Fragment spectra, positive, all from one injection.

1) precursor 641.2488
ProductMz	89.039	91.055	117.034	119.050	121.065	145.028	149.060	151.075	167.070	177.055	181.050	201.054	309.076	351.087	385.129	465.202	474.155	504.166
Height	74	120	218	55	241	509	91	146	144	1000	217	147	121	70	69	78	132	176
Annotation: C36H37N2O9+; most likely C36H36N2O9 as [M+H]+. No structure assigned. Confidence 0.94. CE 27.5.
Peak formulas, by exact mass: 504.166 = C28H26NO8+ (C8H11NO lost); 474.155 = C27H24NO7+ (C9H13NO2 lost); 465.202 = C26H29N2O6+ (C10H8O3 lost); 385.129 = C21H21O7+; 351.087 = C20H15O6+; 309.076 = C18H13O5+; 181.050 = C9H9O4+; 177.055 = C10H9O3+; 167.070 = C9H11O3+; 151.075 = C9H11O2+; 149.060 = C9H9O2+; 145.028 = C9H5O2+; 121.065 = C8H9O+; 119.050 = C8H7O+; 117.034 = C8H5O+; 91.055 = C7H7+; 89.039 = C7H5+

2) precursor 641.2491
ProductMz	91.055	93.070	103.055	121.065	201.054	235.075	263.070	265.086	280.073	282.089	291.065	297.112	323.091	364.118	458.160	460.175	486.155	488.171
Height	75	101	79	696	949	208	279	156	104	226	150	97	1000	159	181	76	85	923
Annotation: C36H37N2O9+; most likely C36H36N2O9 as [M+H]+. No structure assigned. Confidence 0.97. CE 27.5.
Peak formulas, by exact mass: 488.171 = C28H26NO7+ (C8H11NO2 lost); 486.155 = C28H24NO7+ (C8H13NO2 lost); 460.175 = C27H26NO6+ (C9H11NO3 lost); 458.160 = C27H24NO6+ (C9H13NO3 lost); 364.118 = C21H18NO5+; 323.091 = C19H15O5+; 297.112 = C18H17O4+; 291.065 = C18H11O4+; 282.089 = C17H14O4+•; 280.073 = C17H12O4+•; 265.086 = C17H13O3+; 263.070 = C17H11O3+; 235.075 = C16H11O2+; 121.065 = C8H9O+; 103.055 = C8H7+; 93.070 = C7H9+; 91.055 = C7H7+

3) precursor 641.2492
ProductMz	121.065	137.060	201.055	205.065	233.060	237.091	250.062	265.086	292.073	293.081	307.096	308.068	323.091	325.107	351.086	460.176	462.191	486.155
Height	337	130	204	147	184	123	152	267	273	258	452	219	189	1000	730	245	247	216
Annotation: C36H37N2O9+; most likely C36H36N2O9 as [M+H]+. No structure assigned. Likely class: 2-arylbenzofuran flavonoids. Confidence 0.99. CE 27.5.
Peak formulas, by exact mass: 486.155 = C28H24NO7+ (C8H13NO2 lost); 462.191 = C27H28NO6+ (C9H9NO3 lost); 460.176 = C27H26NO6+ (C9H11NO3 lost); 351.086 = C20H15O6+; 325.107 = C19H17O5+; 323.091 = C19H15O5+; 308.068 = C18H12O5+•; 307.096 = C19H15O4+; 293.081 = C18H13O4+; 292.073 = C18H12O4+•; 265.086 = C17H13O3+; 250.062 = C16H10O3+•; 237.091 = C16H13O2+; 233.060 = C16H9O2+; 205.065 = C15H9O+; 201.055 = C12H9O3+; 137.060 = C8H9O2+; 121.065 = C8H9O+
Chance of each structure for C36H36N2O9 [M+H]+: COc1cc(C2Oc3c(OC)cc(C=CC(=O)NCC(O)c4ccc(O)cc4)cc3C2C(=O)NCCc2ccc(O)cc2)ccc1O (in silico) (0.06); COc1cc(C2Oc3c(OC)cc(C=CC(=O)NCCc4ccc(O)cc4)cc3C2C(=O)NCC(O)c2ccc(O)cc2)ccc1O (in silico) (0.06); other (0.88)

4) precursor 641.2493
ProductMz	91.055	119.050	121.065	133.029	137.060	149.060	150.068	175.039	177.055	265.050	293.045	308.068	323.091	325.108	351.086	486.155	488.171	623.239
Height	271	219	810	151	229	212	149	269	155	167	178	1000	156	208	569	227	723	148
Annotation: C36H37N2O9+; most likely C36H36N2O9 as [M+H]+. No structure assigned. Confidence 0.99. CE 27.5.
Peak formulas, by exact mass: 623.239 = C36H35N2O8+ (H2O lost); 488.171 = C28H26NO7+ (C8H11NO2 lost); 486.155 = C28H24NO7+ (C8H13NO2 lost); 351.086 = C20H15O6+; 325.108 = C19H17O5+; 323.091 = C19H15O5+; 308.068 = C18H12O5+•; 293.045 = C17H9O5+; 265.050 = C16H9O4+; 177.055 = C10H9O3+; 175.039 = C10H7O3+; 150.068 = C9H10O2+•; 149.060 = C9H9O2+; 137.060 = C8H9O2+; 133.029 = C8H5O2+; 121.065 = C8H9O+; 119.050 = C8H7O+; 91.055 = C7H7+

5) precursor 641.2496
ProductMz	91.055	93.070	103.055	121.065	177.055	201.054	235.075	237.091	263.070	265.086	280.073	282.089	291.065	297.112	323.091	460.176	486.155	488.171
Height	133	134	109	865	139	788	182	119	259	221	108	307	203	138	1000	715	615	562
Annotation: C36H37N2O9+; most likely C36H36N2O9 as [M+H]+. No structure assigned. Confidence 0.99. CE 27.5.
Peak formulas, by exact mass: 488.171 = C28H26NO7+ (C8H11NO2 lost); 486.155 = C28H24NO7+ (C8H13NO2 lost); 460.176 = C27H26NO6+ (C9H11NO3 lost); 323.091 = C19H15O5+; 297.112 = C18H17O4+; 291.065 = C18H11O4+; 282.089 = C17H14O4+•; 280.073 = C17H12O4+•; 265.086 = C17H13O3+; 263.070 = C17H11O3+; 237.091 = C16H13O2+; 235.075 = C16H11O2+; 177.055 = C10H9O3+; 121.065 = C8H9O+; 103.055 = C8H7+; 93.070 = C7H9+; 91.055 = C7H7+

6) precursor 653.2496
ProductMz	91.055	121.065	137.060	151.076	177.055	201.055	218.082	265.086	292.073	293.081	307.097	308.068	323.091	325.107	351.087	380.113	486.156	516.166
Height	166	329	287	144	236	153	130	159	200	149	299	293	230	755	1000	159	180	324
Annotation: C37H37N2O9+; most likely C37H36N2O9 as [M+H]+. No structure assigned. Confidence 0.96. CE 27.5.
Peak formulas, by exact mass: 516.166 = C29H26NO8+ (C8H11NO lost); 486.156 = C28H24NO7+ (C9H13NO2 lost); 380.113 = C21H18NO6+; 351.087 = C20H15O6+; 325.107 = C19H17O5+; 323.091 = C19H15O5+; 308.068 = C18H12O5+•; 307.097 = C19H15O4+; 293.081 = C18H13O4+; 292.073 = C18H12O4+•; 265.086 = C17H13O3+; 218.082 = C12H12NO3+; 201.055 = C12H9O3+; 177.055 = C10H9O3+; 151.076 = C9H11O2+; 137.060 = C8H9O2+; 121.065 = C8H9O+; 91.055 = C7H7+

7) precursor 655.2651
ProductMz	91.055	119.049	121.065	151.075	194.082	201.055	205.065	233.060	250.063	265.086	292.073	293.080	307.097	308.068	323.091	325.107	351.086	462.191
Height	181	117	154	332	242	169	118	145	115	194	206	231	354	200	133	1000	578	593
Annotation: C37H39N2O9+; most likely C37H38N2O9 as [M+H]+. No structure assigned. Likely class: 2-arylbenzofuran flavonoids. Confidence 1.00. CE 27.5.
Peak formulas, by exact mass: 462.191 = C27H28NO6+ (C10H11NO3 lost); 351.086 = C20H15O6+; 325.107 = C19H17O5+; 323.091 = C19H15O5+; 308.068 = C18H12O5+•; 307.097 = C19H15O4+; 292.073 = C18H12O4+•; 265.086 = C17H13O3+; 250.063 = C16H10O3+•; 233.060 = C16H9O2+; 205.065 = C15H9O+; 201.055 = C12H9O3+; 194.082 = C10H12NO3+; 151.075 = C9H11O2+; 121.065 = C8H9O+; 119.049 = C8H7O+; 91.055 = C7H7+
Chance of each structure for C37H38N2O9 [M+H]+: COc1cc(CCNC(=O)C=Cc2cc(OC)c3c(c2)C(C(=O)NCCc2ccc(O)cc2)C(c2ccc(O)c(OC)c2)O3)ccc1O (in silico) (0.06); COc1cc(CCNC(=O)C2c3cc(C=CC(=O)NCCc4ccc(O)cc4)cc(OC)c3OC2c2ccc(O)c(OC)c2)ccc1O (in silico) (0.04); other (0.90)

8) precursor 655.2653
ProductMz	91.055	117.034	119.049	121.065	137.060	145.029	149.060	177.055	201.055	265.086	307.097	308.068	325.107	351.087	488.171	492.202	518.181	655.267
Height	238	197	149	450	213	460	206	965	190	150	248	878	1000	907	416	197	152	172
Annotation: C37H39N2O9+; most likely C37H38N2O9 as [M+H]+. No structure assigned. Confidence 0.99. CE 27.5.
Peak formulas, by exact mass: 655.267 = C37H39N2O9+ (precursor); 518.181 = C29H28NO8+ (C8H11NO lost); 492.202 = C28H30NO7+ (C9H9NO2 lost); 488.171 = C28H26NO7+ (C9H13NO2 lost); 351.087 = C20H15O6+; 325.107 = C19H17O5+; 308.068 = C18H12O5+•; 307.097 = C19H15O4+; 265.086 = C17H13O3+; 201.055 = C12H9O3+; 177.055 = C10H9O3+; 149.060 = C9H9O2+; 145.029 = C9H5O2+; 137.060 = C8H9O2+; 121.065 = C8H9O+; 119.049 = C8H7O+; 117.034 = C8H5O+; 91.055 = C7H7+
Chance of each structure for C37H38N2O9 [M+H]+: COc1cc(C=C(Oc2ccc(C=CC(=O)NCCc3ccc(O)c(OC)c3)cc2OC)C(=O)NCCc2ccc(O)cc2)ccc1O (in silico) (0.15); other (0.85)

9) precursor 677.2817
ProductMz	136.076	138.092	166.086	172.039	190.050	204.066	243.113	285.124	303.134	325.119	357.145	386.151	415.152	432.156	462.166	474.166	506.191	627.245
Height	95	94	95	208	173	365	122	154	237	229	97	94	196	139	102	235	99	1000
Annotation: C35H41N4O10+; most likely C35H40N4O10 as [M+H]+. No structure assigned. Likely class: Tetrapyrroles and derivatives. Confidence 0.97. CE 27.5.
Peak formulas, by exact mass: 627.245 = C34H35N4O8+ (CH6O2 lost); 474.166 = C26H24N3O6+; 462.166 = C25H24N3O6+; 432.156 = C24H22N3O5+; 415.152 = C24H21N3O4+•; 386.151 = C23H20N3O3+; 357.145 = C19H21N2O5+; 325.119 = C18H17N2O4+; 303.134 = C16H19N2O4+; 285.124 = C16H17N2O3+; 243.113 = C14H15N2O2+; 204.066 = C11H10NO3+; 190.050 = C10H8NO3+; 172.039 = C10H6NO2+; 166.086 = C9H12NO2+; 138.092 = C8H12NO+; 136.076 = C8H10NO+

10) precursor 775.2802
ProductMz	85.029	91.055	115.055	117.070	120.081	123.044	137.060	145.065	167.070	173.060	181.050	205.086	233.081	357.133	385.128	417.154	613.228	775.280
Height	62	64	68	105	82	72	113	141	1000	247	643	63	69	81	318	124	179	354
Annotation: Composition C38H47O17+; not identified further. Confidence 0.97. CE 27.5.
Peak formulas, by exact mass: 775.280 = C38H47O17+ (precursor); 613.228 = C32H37O12+ (C6H10O5 lost); 417.154 = C22H25O8+; 385.128 = C21H21O7+; 357.133 = C20H21O6+; 233.081 = C13H13O4+; 205.086 = C12H13O3+; 181.050 = C9H9O4+; 173.060 = C11H9O2+; 167.070 = C9H11O3+; 145.065 = C10H9O+; 137.060 = C8H9O2+; 123.044 = C7H7O2+; 117.070 = C9H9+; 115.055 = C9H7+; 91.055 = C7H7+; 85.029 = C4H5O2+

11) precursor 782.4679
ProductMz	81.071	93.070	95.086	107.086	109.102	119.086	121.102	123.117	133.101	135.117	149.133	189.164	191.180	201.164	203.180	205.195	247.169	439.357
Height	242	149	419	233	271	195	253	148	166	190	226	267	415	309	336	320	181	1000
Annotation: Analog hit: Zingibroside R1 | CC1(C)CCC2(C(=O)O)CCC3(C)C(=CCC4C5(C)CCC(OC6OC(C(=O)O)C(O)C(O)C6OC6OC(CO)C(O)C(O)C6O)C(C)(C)C5CCC43C)C2C1 | [M+NH4]+ | delta -30.0106 | -CH2O. 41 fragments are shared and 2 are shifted. That gives C41H64O13 ([M+NH4]+). CE 27.5.
Peak formulas, by exact mass: 439.357 = C30H47O2+; 247.169 = C16H23O2+; 205.195 = C15H25+; 203.180 = C15H23+; 201.164 = C15H21+; 191.180 = C14H23+; 189.164 = C14H21+; 149.133 = C11H17+; 135.117 = C10H15+; 133.101 = C10H13+; 123.117 = C9H15+; 121.102 = C9H13+; 119.086 = C9H11+; 109.102 = C8H13+; 107.086 = C8H11+; 95.086 = C7H11+; 93.070 = C7H9+; 81.071 = C6H9+

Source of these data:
Organism listed for the study: Bassia scoparia
Instrument: Q Exactive
Study: Reference metabolome of Bassia scoparia, several tissues, redundant spectra removed
